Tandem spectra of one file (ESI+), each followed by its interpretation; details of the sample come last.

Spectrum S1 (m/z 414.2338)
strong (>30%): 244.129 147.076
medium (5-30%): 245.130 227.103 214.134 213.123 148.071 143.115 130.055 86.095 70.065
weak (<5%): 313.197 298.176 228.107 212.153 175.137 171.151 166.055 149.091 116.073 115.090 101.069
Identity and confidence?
C18H32N5O6+; most likely C18H31N5O6 as [M+H]+. No structure assigned. Class: Polypeptides. Estimated probability 0.96. Elutes at 118 s.
Peak assignments: 70.065 C4H8N+; 86.095 C5H12N+; 147.076 C5H11N2O3+; 148.071 C4H10N3O3+; 213.123 C10H17N2O3+; 214.134 C13H16N3+; 227.103 C10H15N2O4+; 244.129 C10H18N3O4+
Ranked candidates for C18H31N5O6 [M+H]+: CCC(C)C(NC(=O)CN)C(=O)N1CCCC1C(=O)NC(CCC(N)=O)C(=O)O (in silico) (0.12); CC(C)CC(NC(=O)CN)C(=O)N1CCCC1C(=O)NC(CCC(N)=O)C(=O)O (in silico) (0.08); none of these (0.80)

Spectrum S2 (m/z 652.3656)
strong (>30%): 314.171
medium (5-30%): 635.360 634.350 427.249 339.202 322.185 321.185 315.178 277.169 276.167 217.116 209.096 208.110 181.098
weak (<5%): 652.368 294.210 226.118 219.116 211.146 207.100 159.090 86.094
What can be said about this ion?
C30H50N7O9+; most likely C30H49N7O9 as [M+H]+. No structure assigned. Class: Polypeptides. Estimated probability 0.94. Elutes at 143 s.
Peak assignments: 159.090 C10H11N2+; 181.098 C9H13N2O2+; 209.096 C15H13O+; 226.118 C10H16N3O3+; 276.167 C10H22N5O4+; 634.350 C30H48N7O8+ (H2O lost); 652.368 C30H50N7O9+ (precursor)
Ranked candidates for C30H49N7O9 [M+H]+: CC(C)CC(NC(=O)C1CCCN1C(=O)C(N)CCC(N)=O)C(=O)N1CCCC1C(=O)N1CCCC1C(=O)NC(C(=O)O)C(C)O (in silico) (0.08); CCC(C)C(NC(=O)C1CCCN1C(=O)C(N)CCC(N)=O)C(=O)N1CCCC1C(=O)N1CCCC1C(=O)NC(C(=O)O)C(C)O (in silico) (0.04); none of these (0.88)

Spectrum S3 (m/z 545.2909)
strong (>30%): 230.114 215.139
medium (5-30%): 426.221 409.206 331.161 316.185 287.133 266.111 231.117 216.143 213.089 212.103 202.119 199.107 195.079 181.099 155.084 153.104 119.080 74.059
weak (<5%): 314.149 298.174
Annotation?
C23H41N6O9+; most likely C23H40N6O9 as [M+H]+. No structure assigned. Class: Carboxylic acids and derivatives. Estimated probability 0.96. Elutes at 114 s.
Peak assignments: 181.099 C9H13N2O2+; 199.107 C9H15N2O3+; 202.119 C8H16N3O3+; 212.103 C9H14N3O3+; 215.139 C10H19N2O3+; 230.114 C9H16N3O4+; 314.149 C12H20N5O5+; 331.161 C13H23N4O6+
Ranked candidates for C23H40N6O9 [M+H]+: CC(C)C(NC(=O)C1CCCN1C(=O)C(NC(=O)C(CCC(N)=O)NC(=O)C(N)C(C)O)C(C)O)C(=O)O (in silico) (0.22); none of these (0.78)

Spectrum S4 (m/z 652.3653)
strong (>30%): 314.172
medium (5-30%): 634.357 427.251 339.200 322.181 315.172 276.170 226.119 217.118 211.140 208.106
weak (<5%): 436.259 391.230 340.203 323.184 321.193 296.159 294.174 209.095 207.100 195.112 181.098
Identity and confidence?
C30H50N7O9+; most likely C30H49N7O9 as [M+H]+. No structure assigned. Class: Polypeptides. Estimated probability 0.96. Elutes at 128 s.
Peak assignments: 181.098 C9H13N2O2+; 211.140 C6H19N4O4+; 226.119 C10H16N3O3+; 276.170 C15H22N3O2+; 634.357 C30H48N7O8+ (H2O lost)
Ranked candidates for C30H49N7O9 [M+H]+: CC(C)CC(NC(=O)C1CCCN1C(=O)C(N)CCC(N)=O)C(=O)N1CCCC1C(=O)N1CCCC1C(=O)NC(C(=O)O)C(C)O (in silico) (0.16); none of these (0.84)

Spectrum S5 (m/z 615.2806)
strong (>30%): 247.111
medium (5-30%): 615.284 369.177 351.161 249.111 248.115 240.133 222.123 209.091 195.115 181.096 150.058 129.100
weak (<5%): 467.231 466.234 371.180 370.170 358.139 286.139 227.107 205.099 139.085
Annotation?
C26H43N6O9S+; most likely C26H42N6O9S as [M+H]+. No structure assigned. Estimated probability 0.96. Elutes at 122 s.
Peak assignments: 150.058 C5H12NO2S+; 181.096 C9H13N2O2+; 222.123 C11H16N3O2+; 615.284 C26H43N6O9S+ (precursor)
Ranked candidates for C26H42N6O9S [M+H]+: CSCCC(NC(=O)C1CCCN1C(=O)C(CCC(=O)O)NC(=O)C(CCCCN)NC(=O)C1CCC(=O)N1)C(=O)O (in silico) (0.22); none of these (0.78)

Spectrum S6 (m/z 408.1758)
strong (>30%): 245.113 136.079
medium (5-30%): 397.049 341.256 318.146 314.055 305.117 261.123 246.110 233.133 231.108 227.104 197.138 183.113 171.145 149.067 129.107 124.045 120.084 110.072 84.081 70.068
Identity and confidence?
C19H26N3O7+; most likely C19H25N3O7 as [M+H]+. No structure assigned. Estimated probability 0.94. Elutes at 110 s.
Peak assignments: 84.081 C5H10N+; 110.072 C5H8N3+; 183.113 C9H15N2O2+; 233.133 C18H17+; 245.113 C10H17N2O5+; 261.123 C14H17N2O3+; 318.146 C16H20N3O4+ (C3H6O3 lost)
Ranked candidates for C19H25N3O7 [M+H]+: Tyr-Pro-Glu, NC(Cc1ccc(O)cc1)C(=O)N1CCCC1C(=O)NC(CCC(=O)O)C(=O)O (0.21); none of these (0.79)

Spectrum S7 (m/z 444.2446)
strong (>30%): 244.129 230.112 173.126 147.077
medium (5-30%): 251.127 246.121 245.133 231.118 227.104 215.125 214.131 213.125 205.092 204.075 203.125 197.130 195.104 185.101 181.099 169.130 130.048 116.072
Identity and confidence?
C19H34N5O7+; most likely C19H33N5O7 as [M+H]+. No structure assigned. Estimated probability 0.92. Elutes at 114 s.
Peak assignments: 116.072 C5H10NO2+; 147.077 C5H11N2O3+; 181.099 C14H13+; 197.130 C10H17N2O2+; 205.092 C6H13N4O4+; 227.104 C10H15N2O4+; 244.129 C10H18N3O4+; 246.121 C8H16N5O4+
Ranked candidates for C19H33N5O7 [M+H]+: CC(C)C(NC(=O)C(N)C(C)O)C(=O)N1CCCC1C(=O)NC(CCC(N)=O)C(=O)O (in silico) (0.08); CCC(C)C(NC(=O)C(N)CO)C(=O)N1CCCC1C(=O)NC(CCC(N)=O)C(=O)O (in silico) (0.05); none of these (0.87)

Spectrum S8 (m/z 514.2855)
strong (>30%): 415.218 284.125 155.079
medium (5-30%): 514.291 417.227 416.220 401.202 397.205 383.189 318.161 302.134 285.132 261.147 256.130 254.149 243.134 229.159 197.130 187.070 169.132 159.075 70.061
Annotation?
C23H40N5O8+; most likely C23H39N5O8 as [M+H]+. No structure assigned. Estimated probability 0.95. Elutes at 137 s.
Peak assignments: 159.075 C6H11N2O3+; 197.130 C10H17N2O2+; 229.159 C16H21O+; 243.134 C11H19N2O4+; 254.149 C12H20N3O3+; 284.125 C12H18N3O5+; 302.134 C12H20N3O6+; 318.161 C8H24N5O8+; 383.189 C17H27N4O6+; 397.205 C18H29N4O6+; 415.218 C18H31N4O7+ (C5H9NO lost); 514.291 C23H40N5O8+ (precursor)

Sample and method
Species: Pseudomonas aeruginosa
MS platform: microTOF LC
Genotype: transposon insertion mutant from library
Strain: PA14
Extract: ethyl acetate/methanol
Data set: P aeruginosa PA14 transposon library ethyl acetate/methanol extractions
